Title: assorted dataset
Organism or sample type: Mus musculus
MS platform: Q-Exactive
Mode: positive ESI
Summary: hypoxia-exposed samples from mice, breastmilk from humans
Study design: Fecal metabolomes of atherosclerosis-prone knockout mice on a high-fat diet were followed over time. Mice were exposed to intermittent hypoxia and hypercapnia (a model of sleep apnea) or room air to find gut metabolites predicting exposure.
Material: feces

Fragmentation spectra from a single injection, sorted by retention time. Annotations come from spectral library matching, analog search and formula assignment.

add_spectrum(Title=1, PrecMz=386.2537, RtSeconds=192, Charge="1+", peak_list=[(167.1069,999,"C10H15O2+"),(307.1906,660,"C18H27O4+ (C2H9NO2 lost)"),(109.0651,639,"C7H9O+"),(86.0965,599),(81.0701,570,"C6H9+"),(107.0857,534,"C8H11+"),(335.1854,471),(145.1016,461,"C11H13+"),(93.0700,438,"C7H9+"),(95.0856,405,"C7H11+"),(131.0860,403,"C10H11+"),(119.0859,392,"C9H11+"),(133.1016,386,"C10H13+"),(161.0963,376,"C11H13O+"),(97.0649,370,"C6H9O+"),(315.1957,356,"C20H27O3+ (H9NO3 lost)"),(333.2064,342,"C20H29O4+ (2 H2O + NH3 lost)"),(117.0702,341,"C9H9+"),(105.0701,340,"C8H9+"),(149.0964,325,"C10H13O+"),(91.0542,318,"C7H7+"),(135.0809,306,"C9H11O+"),(121.1015,297,"C9H13+"),(79.0545,293,"C6H7+"),(137.0966,286,"C9H13O+"),(69.0702,286,"C5H9+"),(109.1015,267,"C8H13+"),(67.0546,266,"C5H7+"),(171.1172,265,"C13H15+"),(191.1073,256,"C12H15O2+"),(159.1168,250,"C12H15+"),(157.1015,248,"C12H13+"),(173.0966,240,"C12H13O+"),(123.0807,227,"C8H11O+"),(143.0861,226,"C11H11+"),(289.1801,221,"C18H25O3+ (C2H11NO3 lost)")])
ID: The ion is C20H36NO6+. Estimated probability 0.99.

add_spectrum(Title=2, PrecMz=366.2275, RtSeconds=194, Charge="1+", peak_list=[(267.1747,999,"C19H23O+ (CH9NO4 lost)"),(331.1908,362,"C20H27O4+ (H2O + NH3 lost)"),(211.1123,257),(285.1852,241,"C19H25O2+ (CH7NO3 lost)"),(268.1780,218),(313.1802,190,"C20H25O3+ (2 H2O + NH3 lost)"),(332.1943,97),(209.1330,96),(249.1641,80,"C19H21+"),(314.1834,50),(81.0701,49,"C6H9+"),(286.1887,48),(187.1124,48,"C13H15O+"),(173.0966,47,"C12H13O+"),(95.0856,46,"C7H11+"),(212.1157,45),(295.1697,35),(225.1277,33),(107.0858,33),(211.1488,30),(197.0970,29),(93.0701,28),(133.1017,28),(69.0702,26),(86.0966,25),(349.2000,25),(109.1015,24),(145.1018,22),(121.1016,22),(109.0651,22),(105.0701,21),(119.0860,21),(155.0858,21),(348.2163,19),(330.2064,19),(75.0444,19)])
ID: C20H32NO5+; most likely C20H28O5 as [M+NH4]+. No structure assigned. Estimated probability 0.94.

add_spectrum(Title=3, PrecMz=635.3061, RtSeconds=202, Charge="1+", peak_list=[(86.0965,999,"C5H12N+"),(339.1342,904,"C19H19N2O4+"),(337.1185,768,"C19H17N2O4+"),(297.1236,583,"C17H17N2O3+"),(462.2029,519,"C26H28N3O5+"),(70.0654,401,"C4H8N+"),(338.1247,368),(120.0811,366,"C8H10N+"),(166.0865,316,"C9H12NO2+"),(72.0811,276,"C4H10N+"),(140.0712,273,"C7H10NO2+"),(371.1602,262,"C20H23N2O5+"),(148.0761,254,"C9H10NO+"),(603.2815,229,"C33H39N4O7+ (CH4O lost)"),(309.1236,216,"C18H17N2O3+"),(463.2066,185),(279.1132,181,"C17H15N2O2+"),(176.0709,168,"C10H10NO2+"),(84.0809,164,"C5H10N+"),(340.1380,164),(478.1978,158,"C26H28N3O6+"),(298.1304,157),(136.0763,148,"C8H10NO+"),(310.1315,144,"C18H18N2O3+•"),(204.0659,140,"C11H10NO3+"),(174.0553,138,"C10H8NO2+"),(146.0604,132,"C9H8NO+"),(124.0762,127,"C7H10NO+"),(164.0705,127,"C9H10NO2+"),(273.1600,125,"C16H21N2O2+"),(180.1024,115,"C10H14NO2+"),(604.2855,113),(129.1026,106,"C6H13N2O+"),(287.1397,102,"C16H19N2O3+"),(159.0920,100,"C10H11N2+"),(213.1240,99,"C10H17N2O3+")])
ID: C34H43N4O8+; most likely C34H42N4O8 as [M+H]+. No structure assigned. Estimated probability 0.91.
Chance of each structure for C34H42N4O8 [M+H]+: CCC1=C(C)C(Cc2[nH]c(C3c4[nH]c(CC5NC(=O)C(C)=C5CCO)c(C)c4C(=O)C3C(=O)OC)c(CCC(=O)O)c2C)NC1=O (in silico) 12% | something else 88%

add_spectrum(Title=4, PrecMz=347.1843, RtSeconds=203, Charge="1+", peak_list=[(267.1746,999,"C19H23O+ (CH4O4 lost)"),(201.0917,747,"C13H13O2+"),(329.1751,468,"C20H25O4+ (H2O lost)"),(331.1907,327),(285.1851,266,"C19H25O2+ (CH2O3 lost)"),(211.1122,229,"C15H15O+"),(81.0701,176,"C6H9+"),(275.2010,176,"C18H27O2+ (C2O3 lost)"),(95.0856,173,"C7H11+"),(107.0857,166,"C8H11+"),(313.1800,140),(347.1840,127,"C20H27O5+ (precursor)"),(330.1785,113),(93.0700,113,"C7H9+"),(133.1017,110,"C10H13+"),(202.0952,108),(159.0806,107,"C11H11O+"),(121.1016,105,"C9H13+"),(268.1783,104),(109.1014,103,"C8H13+"),(119.0859,100,"C9H11+"),(249.1639,99,"C19H21+ (CH6O5 lost)"),(283.1697,96,"C19H23O2+ (CH2O2 + H2O lost)"),(145.1016,96,"C11H13+"),(69.0703,95,"C5H9+"),(209.1330,93,"C16H17+"),(147.1172,84,"C11H15+"),(131.0860,82,"C10H11+"),(187.1122,81,"C13H15O+"),(227.1068,81,"C15H15O2+"),(105.0701,79,"C8H9+"),(293.2117,77),(161.0598,74,"C10H9O2+"),(219.1018,73,"C13H15O3+"),(161.0963,72,"C11H13O+"),(91.0543,72,"C7H7+")])
ID: The ion is C20H27O5+. Estimated probability 1.00.

add_spectrum(Title=5, PrecMz=348.2172, RtSeconds=204, Charge="1+", peak_list=[(267.1746,999,"C19H23O+ (CH7NO3 lost)"),(331.1906,427,"C20H27O4+ (NH3 lost)"),(285.1851,313,"C19H25O2+ (CH5NO2 lost)"),(211.1123,251),(268.1779,223),(313.1800,185,"C20H25O3+ (H2O + NH3 lost)"),(95.0856,165,"C7H11+"),(81.0701,160,"C6H9+"),(107.0858,147,"C8H11+"),(137.0464,117),(109.1015,114,"C8H13+"),(249.1640,112,"C19H21+ (CH9NO4 lost)"),(201.0918,112,"C13H13O2+"),(121.1015,108,"C9H13+"),(133.1017,106,"C10H13+"),(67.0546,97,"C5H7+"),(135.1173,94,"C10H15+"),(93.0700,93,"C7H9+"),(119.0859,92,"C9H11+"),(332.1945,87),(69.0703,86,"C5H9+"),(209.1330,78),(161.0963,72,"C11H13O+"),(277.2171,69,"C18H29O2+ (C2HNO2 lost)"),(202.0950,66),(84.0810,66),(159.1172,66,"C12H15+"),(348.2171,65,"C20H30NO4+ (precursor)"),(149.0964,62,"C10H13O+"),(79.0545,61,"C6H7+"),(105.0702,60,"C8H9+"),(257.1904,58,"C18H25O+ (C2H5NO3 lost)"),(131.0860,57,"C10H11+"),(295.2274,56),(86.0965,55),(330.1791,54)])
ID: The ion is C20H30NO4+. Estimated probability 1.00.

add_spectrum(Title=6, PrecMz=341.2689, RtSeconds=206, Charge="1+", peak_list=[(111.0807,999,"C7H11O+"),(109.0651,750,"C7H9O+"),(81.0701,381,"C6H9+"),(95.0856,322,"C7H11+"),(109.1015,279,"C8H13+"),(121.1015,266,"C9H13+"),(93.0700,221,"C7H9+"),(69.0702,205,"C5H9+"),(107.0857,199,"C8H11+"),(95.0492,192,"C6H7O+"),(123.1171,146,"C9H15+"),(149.1328,142,"C11H17+"),(83.0857,139,"C6H11+"),(119.0859,132,"C9H11+"),(105.0701,126,"C8H9+"),(133.1016,111,"C10H13+"),(67.0546,110,"C5H7+"),(182.1182,106),(135.1173,101,"C10H15+"),(147.1173,99,"C11H15+"),(97.0649,97,"C6H9O+"),(131.0860,89,"C10H11+"),(55.0547,88,"C4H7+"),(85.0650,86,"C5H9O+"),(112.0840,86),(282.1127,80),(149.0964,79,"C10H13O+"),(79.0544,78,"C6H7+"),(145.1015,74,"C11H13+"),(97.1015,74,"C7H13+"),(209.1905,73,"C14H25O+"),(123.0808,73,"C8H11O+"),(84.0810,72),(135.0809,72,"C9H11O+"),(125.0966,71,"C8H13O+"),(139.1122,71,"C9H15O+")])
ID: The ion is C20H37O4+. Estimated probability 1.00.

add_spectrum(Title=7, PrecMz=510.3293, RtSeconds=207, Charge="1+", peak_list=[(277.2165,999,"C18H29O2+"),(189.1128,517,"C9H17O4+"),(195.1388,402,"C12H19O2+"),(125.0965,396,"C8H13O+"),(81.0701,384,"C6H9+"),(99.0806,356,"C6H11O+"),(151.1121,340,"C10H15O+"),(295.2271,299),(127.0394,291,"C6H7O3+"),(67.0546,286,"C5H7+"),(97.1014,280,"C7H13+"),(120.0659,267),(71.0859,259,"C5H11+"),(93.0700,252,"C7H9+"),(213.1491,250,"C12H21O3+"),(95.0857,247,"C7H11+"),(107.0857,215,"C8H11+"),(149.1329,208,"C11H17+"),(173.1177,207,"C9H17O3+"),(85.0286,206,"C4H5O2+"),(161.1326,205,"C12H17+"),(179.1435,205,"C12H19O+"),(86.0966,201),(135.1173,197,"C10H15+"),(278.2197,192),(83.0857,185,"C6H11+"),(109.1015,174,"C8H13+"),(133.1017,169,"C10H13+"),(163.1119,164,"C11H15O+"),(105.0702,153,"C8H9+"),(119.0859,142,"C9H11+"),(177.1278,142,"C12H17O+"),(97.0286,142,"C5H5O2+"),(69.0338,141,"C4H5O+"),(121.1015,136,"C9H13+"),(110.0716,135)])
ID: The ion is C24H48NO10+. Estimated probability 0.90.

add_spectrum(Title=8, PrecMz=330.2641, RtSeconds=208, Charge="1+", peak_list=[(294.2430,999,"C18H32NO2+ (2 H2O lost)"),(82.0653,792,"C5H8N+"),(277.2166,612,"C18H29O2+ (2 H2O + NH3 lost)"),(93.0700,549,"C7H9+"),(81.0701,535,"C6H9+"),(95.0856,443,"C7H11+"),(121.1015,365,"C9H13+"),(107.0858,365,"C8H11+"),(267.1746,359),(83.0857,314,"C6H11+"),(67.0546,311,"C5H7+"),(135.1173,300,"C10H15+"),(91.0543,282,"C7H7+"),(109.1015,271,"C8H13+"),(119.0859,251,"C9H11+"),(276.2325,251,"C18H30NO+ (3 H2O lost)"),(94.0653,233,"C6H8N+"),(285.1852,233),(295.2464,230),(133.1017,229,"C10H13+"),(79.0545,228,"C6H7+"),(131.0861,204,"C10H11+"),(149.1327,202,"C11H17+"),(105.0701,198,"C8H9+"),(69.0702,196,"C5H9+"),(97.1013,190,"C7H13+"),(211.1124,184),(313.1804,167),(112.0760,160,"C6H10NO+"),(145.1016,152,"C11H13+"),(57.0704,151,"C4H9+"),(55.0548,147,"C4H7+"),(95.0493,146,"C6H7O+"),(86.0966,140,"C5H12N+"),(121.0652,139,"C8H9O+"),(147.1175,136,"C11H15+")])
ID: C18H36NO4+; most likely C18H35NO4 as [M+H]+. No structure assigned. Estimated probability 0.91.

add_spectrum(Title=9, PrecMz=193.1232, RtSeconds=209, Charge="1+", peak_list=[(135.0445,999,"C8H7O2+ (C4H10 lost)"),(193.1233,478,"C12H17O2+ (precursor)"),(175.1122,471,"C12H15O+ (H2O lost)"),(147.1173,459,"C11H15+ (CH2O2 lost)"),(133.1017,449,"C10H13+ (C2H4O2 lost)"),(177.0550,431),(111.9686,413),(58.0656,351),(157.1014,299,"C12H13+ (2 H2O lost)"),(112.9671,298),(145.0289,270),(153.0410,256),(91.0543,250,"C7H7+"),(93.0700,245,"C7H9+"),(105.0701,229,"C8H9+ (C4H8O2 lost)"),(129.9794,219),(81.0701,211,"C6H9+"),(133.0653,201,"C9H9O+ (C3H8O lost)"),(135.1174,193,"C10H15+ (C2H2O2 lost)"),(119.0858,160,"C9H11+ (C3H6O2 lost)"),(149.0964,160,"C10H13O+ (C2H4O lost)"),(71.9522,154),(79.0545,144,"C6H7+"),(67.0546,126,"C5H7+"),(97.0650,125,"C6H9O+ (C6H8O lost)"),(131.0860,123,"C10H11+ (C2H6O2 lost)"),(107.0857,123,"C8H11+ (C4H6O2 lost)"),(107.0493,114,"C7H7O+ (C5H10O lost)"),(95.0856,107,"C7H11+ (C5H6O2 lost)"),(170.9734,102),(130.9777,100),(161.0599,98),(109.0650,95,"C7H9O+ (C5H8O lost)"),(149.0602,89,"C9H9O2+ (C3H8 lost)"),(152.9953,88),(147.0807,83,"C10H11O+ (C2H6O lost)")])
ID: The ion is C12H17O2+. Estimated probability 1.00.

add_spectrum(Title=10, PrecMz=246.1703, RtSeconds=209, Charge="1+", peak_list=[(229.1438,999,"C12H21O4+ (NH3 lost)"),(147.1173,337,"C11H15+ (CH9NO4 lost)"),(165.1277,194,"C11H17O+ (CH7NO3 lost)"),(230.1471,147),(81.0701,72,"C6H9+"),(123.1172,69,"C9H15+"),(175.1122,61,"C12H15O+ (H9NO3 lost)"),(105.0702,53,"C8H9+"),(119.0859,49,"C9H11+"),(211.1332,49,"C12H19O3+ (H2O + NH3 lost)"),(86.0966,46),(157.1014,46,"C12H13+ (H11NO4 lost)"),(148.1206,40),(121.1016,33),(91.0543,28),(193.1233,28),(69.0703,27),(107.0858,26),(166.1311,25),(67.0546,19),(133.1017,19),(97.0650,17),(127.0395,16),(93.0700,16),(83.0857,15),(95.0857,15),(109.0652,14),(79.0545,14),(124.0875,14),(131.0860,11),(202.1236,11),(176.1153,11),(99.0805,11),(183.1387,10),(109.1016,10)])
ID: The ion is C12H24NO4+. Estimated probability 1.00.

add_spectrum(Title=11, PrecMz=243.1017, RtSeconds=218, Charge="1+", peak_list=[(123.0444,999,"C7H7O2+"),(133.0653,997,"C9H9O+"),(107.0494,609,"C7H7O+ hydroxybenzyl"),(216.0480,352),(123.1172,159),(105.0702,112,"C8H9+"),(243.1018,104,"C15H15O3+ (precursor)"),(134.0686,100),(124.0479,80),(182.1910,79),(86.0966,68),(149.0600,55,"C9H9O2+ (C6H6O lost)"),(202.0329,54),(108.0526,40),(81.0701,40,"C6H9+"),(198.1035,32),(137.0603,30,"C8H9O2+"),(121.0651,30,"C8H9O+"),(127.0506,29),(151.1121,26),(217.0514,26),(135.0445,24,"C8H7O2+"),(183.1945,16),(124.1206,16),(95.0492,16,"C6H7O+"),(112.0508,16),(84.0810,16),(69.0702,15),(67.0546,14),(113.0348,13),(120.0810,13),(95.0857,13),(225.1486,13),(70.0655,12),(79.0545,12,"C6H7+"),(183.0685,12)])
ID: C15H14O3, seen as [M+H]+. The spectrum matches Equol, Oc1ccc(C2COc3cc(O)ccc3C2)cc1 (MSI level 2).

add_spectrum(Title=12, PrecMz=329.2323, RtSeconds=219, Charge="1+", peak_list=[(293.2113,999,"C18H29O3+ (2 H2O lost)"),(275.2008,465,"C18H27O2+ (3 H2O lost)"),(81.0701,257,"C6H9+"),(294.2148,210),(95.0856,203,"C7H11+"),(121.1016,201,"C9H13+"),(109.1014,148,"C8H13+"),(67.0546,137,"C5H7+"),(133.1017,126,"C10H13+"),(153.0913,125,"C9H13O2+"),(93.0700,125,"C7H9+"),(107.0857,121,"C8H11+"),(311.2219,113,"C18H31O4+ (H2O lost)"),(167.1070,108,"C10H15O2+"),(147.1172,105,"C11H15+"),(276.2042,104),(257.1902,95,"C18H25O+ (H8O4 lost)"),(135.1173,89,"C10H15+"),(265.2164,88,"C17H29O2+ (CH2O2 + H2O lost)"),(119.0859,85,"C9H11+"),(69.0703,81,"C5H9+"),(131.0860,80,"C10H11+"),(79.0544,72,"C6H7+"),(139.1123,72,"C9H15O+"),(145.1017,68,"C11H13+"),(123.1172,68,"C9H15+"),(159.1171,67,"C12H15+"),(91.0543,66,"C7H7+"),(247.2058,63,"C17H27O+ (CH6O4 lost)"),(97.1013,63,"C7H13+"),(105.0701,63,"C8H9+"),(83.0857,61,"C6H11+"),(149.0964,55,"C10H13O+"),(149.1328,52,"C11H17+"),(239.1796,49,"C18H23+ (H10O5 lost)"),(173.1329,48,"C13H17+")])
ID: The ion is C18H33O5+. Estimated probability 1.00.

add_spectrum(Title=13, PrecMz=293.2110, RtSeconds=219, Charge="1+", peak_list=[(293.2112,999,"C18H29O3+ (precursor)"),(275.2007,605,"C18H27O2+ (H2O lost)"),(81.0701,593,"C6H9+"),(95.0856,516,"C7H11+"),(67.0546,417,"C5H7+"),(121.1015,392,"C9H13+"),(93.0700,391,"C7H9+"),(109.1014,345,"C8H13+"),(133.1016,313,"C10H13+"),(107.0857,292,"C8H11+"),(79.0544,245,"C6H7+"),(135.1173,240,"C10H15+"),(147.1172,231,"C11H15+"),(91.0543,215,"C7H7+"),(69.0702,210,"C5H9+"),(83.0857,194,"C6H11+"),(119.0859,193,"C9H11+"),(163.1118,187,"C11H15O+"),(145.1016,187,"C11H13+"),(149.0964,182,"C10H13O+"),(105.0701,180,"C8H9+"),(131.0860,176,"C10H11+"),(55.0547,154,"C4H7+"),(58.0656,146),(97.1013,146,"C7H13+"),(159.1169,145,"C12H15+"),(153.0913,137,"C9H13O2+"),(151.1120,129,"C10H15O+"),(276.2041,118),(125.0965,114,"C8H13O+"),(71.0495,108,"C4H7O+"),(277.2167,107),(265.2162,105,"C17H29O2+ (CO lost)"),(167.1069,104,"C10H15O2+"),(257.1900,104,"C18H25O+ (2 H2O lost)"),(123.1171,100,"C9H15+")])
ID: The ion is C18H29O3+. Estimated probability 1.00.

add_spectrum(Title=14, PrecMz=364.2694, RtSeconds=220, Charge="1+", peak_list=[(293.2114,999,"C18H29O3+ (H9NO3 lost)"),(275.2008,606,"C18H27O2+ (H11NO4 lost)"),(311.2220,277,"C18H31O4+ (2 H2O + NH3 lost)"),(294.2148,211),(81.0701,133,"C6H9+"),(276.2042,129),(95.0856,122,"C7H11+"),(121.1015,107,"C9H13+"),(257.1902,106),(109.1015,98,"C8H13+"),(133.1016,94,"C10H13+"),(167.1069,85,"C10H15O2+"),(153.0913,80,"C9H13O2+"),(147.1172,76,"C11H15+"),(67.0546,76,"C5H7+"),(265.2164,72,"C17H29O2+ (CH9NO4 lost)"),(312.2253,67),(145.1016,64,"C11H13+"),(107.0857,61,"C8H11+"),(93.0700,61,"C7H9+"),(149.0964,60,"C10H13O+"),(159.1170,57,"C12H15+"),(173.1176,54,"C9H17O3+"),(119.0859,54,"C9H11+"),(135.1173,52,"C10H15+"),(239.1797,52),(247.2059,47,"C17H27O+"),(131.0860,47,"C10H11+"),(83.0857,42,"C6H11+"),(91.0543,39),(97.1013,39),(229.1953,38),(105.0701,38),(177.1278,37),(69.0702,37),(79.0544,36)])
ID: C18H38NO6+; most likely C18H34O6 as [M+NH4]+. No structure assigned. Likely class: Fatty Acyls. Estimated probability 0.98.
Chance of each structure for C18H34O6 [M+NH4]+: Phloionic acid, O=C(O)CCCCCCCC(O)C(O)CCCCCCCC(=O)O 46% | something else 54%

add_spectrum(Title=15, PrecMz=589.3017, RtSeconds=221, Charge="1+", peak_list=[(464.2182,999,"C26H30N3O5+"),(466.2334,954,"C26H32N3O5+"),(299.1392,947,"C17H19N2O3+"),(465.2242,733),(346.1915,472,"C22H24N3O+"),(348.2073,450,"C22H26N3O+"),(406.2125,318,"C24H28N3O3+"),(589.3023,262,"C33H41N4O6+ (precursor)"),(333.1837,259,"C21H23N3O+•"),(421.2361,183,"C25H31N3O3+•"),(392.1971,166,"C23H26N3O3+"),(349.2106,123),(347.1950,118),(405.2047,107,"C24H27N3O3+•"),(301.1550,102,"C17H21N2O3+"),(407.2159,73),(447.2156,65),(343.1654,64,"C19H23N2O4+"),(334.1874,58),(86.0965,57,"C5H12N+"),(393.2006,56),(422.2394,56),(297.1238,42,"C17H17N2O3+"),(211.1234,38),(83.0857,38),(467.2365,33),(126.0918,31),(108.0809,30),(273.1238,30),(271.1440,28),(300.1424,28),(180.1022,28),(121.0887,27),(448.2192,24),(134.0968,24),(122.0273,24)])
ID: C33H41N4O6+; most likely C33H40N4O6 as [M+H]+. No structure assigned. Estimated probability 0.97.

add_spectrum(Title=16, PrecMz=297.2423, RtSeconds=223, Charge="1+", peak_list=[(279.2321,999,"C18H31O2+ (H2O lost)"),(95.0856,846,"C7H11+"),(81.0701,772,"C6H9+"),(109.1015,526,"C8H13+"),(67.0546,459,"C5H7+"),(261.2215,355,"C18H29O+ (2 H2O lost)"),(121.1015,270,"C9H13+"),(123.1172,263,"C9H15+"),(69.0702,244,"C5H9+"),(135.1173,228,"C10H15+"),(280.2354,211),(93.0700,206,"C7H9+"),(107.0857,193,"C8H11+"),(243.2109,156,"C18H27+ (3 H2O lost)"),(83.0857,152,"C6H11+"),(97.1013,146,"C7H13+"),(147.1172,142,"C11H15+"),(161.1326,141,"C12H17+"),(297.2426,132,"C18H33O3+ (precursor)"),(137.1330,132,"C10H17+"),(133.1017,130,"C10H13+"),(79.0544,111,"C6H7+"),(149.1328,108,"C11H17+"),(55.0547,106,"C4H7+"),(119.0859,105,"C9H11+"),(133.0653,102,"C9H9O+"),(173.1329,88),(107.0494,85,"C7H7O+"),(71.0495,85,"C4H7O+"),(105.0701,84,"C8H9+"),(131.0860,83,"C10H11+"),(145.1016,82,"C11H13+"),(85.0649,78,"C5H9O+"),(262.2249,72),(97.0649,72,"C6H9O+"),(159.1169,66,"C12H15+")])
ID: The ion is C18H33O3+. Estimated probability 1.00.

add_spectrum(Title=17, PrecMz=350.2900, RtSeconds=223, Charge="1+", peak_list=[(279.2321,999,"C18H31O2+ (H9NO3 lost)"),(95.0856,482,"C7H11+"),(81.0701,433,"C6H9+"),(109.1015,325,"C8H13+"),(261.2215,272,"C18H29O+ (H11NO4 lost)"),(297.2427,259,"C18H33O3+ (2 H2O + NH3 lost)"),(67.0546,221,"C5H7+"),(280.2355,211),(123.1171,207,"C9H15+"),(121.1015,145,"C9H13+"),(135.1173,139,"C10H15+"),(243.2109,111),(69.0702,110,"C5H9+"),(107.0857,106,"C8H11+"),(137.1330,104,"C10H17+"),(93.0700,102,"C7H9+"),(161.1326,99,"C12H17+"),(147.1172,95,"C11H15+"),(83.0857,86,"C6H11+"),(133.1017,79,"C10H13+"),(97.1013,78,"C7H13+"),(149.1328,64,"C11H17+"),(173.1329,64,"C13H17+"),(119.0859,63,"C9H11+"),(145.1016,56,"C11H13+"),(262.2249,56),(105.0701,55,"C8H9+"),(131.0860,55,"C10H11+"),(298.2461,54),(165.1276,54,"C11H17O+"),(79.0544,48,"C6H7+"),(179.1434,47,"C12H19O+"),(85.0649,44,"C5H9O+"),(159.1169,43,"C12H15+"),(71.0495,43,"C4H7O+"),(187.1487,42,"C14H19+")])
ID: C18H40NO5+; most likely C18H36O5 as [M+NH4]+. No structure assigned. Estimated probability 0.95.
Chance of each structure for C18H36O5 [M+NH4]+: Isophloionolic acid, O=C(O)CCCCCCCC(O)C(O)CCCCCCCCO 19% | something else 81%

add_spectrum(Title=18, PrecMz=466.3282, RtSeconds=228, Charge="1+", peak_list=[(466.3279,999,"C25H44N3O5+ (precursor)"),(110.0716,942,"C5H8N3+"),(156.0770,398,"C6H10N3O2+"),(420.3224,181,"C24H42N3O3+ (CH2O2 lost)"),(95.0605,140,"C5H7N2+"),(413.3056,91),(112.0872,90,"C5H10N3+"),(111.0749,52),(95.0857,47,"C7H11+"),(421.3281,46),(83.0606,44,"C4H7N2+"),(81.0701,44,"C6H9+"),(422.3374,35),(93.0700,32),(119.0859,32),(133.1016,29),(109.1015,28),(147.1172,28),(107.0858,28),(159.1170,28),(145.1016,28),(414.3088,28),(157.0803,26),(121.1015,23),(431.3162,22),(105.0702,22),(86.0965,20),(67.0546,19),(93.0449,19),(113.0963,19),(84.0809,19),(111.0555,19),(85.1014,18),(171.1172,17),(69.0703,17),(79.0545,16)])
ID: The ion is C25H44N3O5+. Estimated probability 0.99.
